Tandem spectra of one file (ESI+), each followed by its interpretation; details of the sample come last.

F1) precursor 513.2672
[513.267,100] precursor
[350.204,35] C16H29N3NaO4+
[253.151,19]
[138.052,15] C5H9NNaO2+
[301.116,4] C14H18N2NaO4+
[70.066,4] C4H8N+
[229.154,3] C11H21N2O3+
[86.097,2] C5H12N+
[72.081,2] C4H10N+
[204.062,1]
[251.135,1]
[186.087,1]
[154.084,1]
Annotation?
C25H38N4NaO6+; most likely C25H38N4O6 as [M+Na]+. No structure assigned. Retention 1.5 min.
Structure candidates for C25H38N4O6 [M+Na]+, most likely first: CCC(C)C(NC(=O)C(N)C(C)C)C(=O)N1CCCC1C(=O)NC(Cc1ccc(O)cc1)C(=O)O (in silico), p=13% | CC(C)CC(NC(=O)C(N)C(C)C)C(=O)N1CCCC1C(=O)NC(Cc1ccc(O)cc1)C(=O)O (in silico), p=8% | none of these, p=79%

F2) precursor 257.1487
[98.060,100] C5H8NO+
[126.055,53] C6H8NO2+
[211.143,36] C11H19N2O2+ (CH2O2 lost)
[70.066,17] C4H8N+
[144.102,4] C7H14NO2+
[86.097,3]
Annotation?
C12H21N2O4+; most likely C12H20N2O4 as [M+H]+. No structure assigned. Retention 1.5 min.
Structure candidates for C12H20N2O4 [M+H]+, most likely first: CCC(C)C(NC(=O)CN1CCCC1=O)C(=O)O, p=16% | CCC(C)C(NC(=O)C1CCCN1C=O)C(=O)O (in silico), p=12% | none of these, p=72%

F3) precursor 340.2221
[70.066,100] C4H8N+
[229.154,79] C11H21N2O3+
[86.097,24] C5H12N+
[183.149,9] C10H19N2O+
[211.143,9] C11H19N2O2+
Identity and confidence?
C17H30N3O4+; most likely C17H29N3O4 as [M+H]+. No structure assigned. Retention 1.5 min.

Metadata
Instrument: Q Exactive Focus
Preparation in this study: UHPLC-HRMS on a Q Exactive Focus in positive ionisation mode.
Run type: medium control
Method: UHPLC-HRMS Q Exactive Focus positive mode
Study: PA M1 PA14 dataset workshop material
Keywords: workshop, pseudomonas aeruginosa
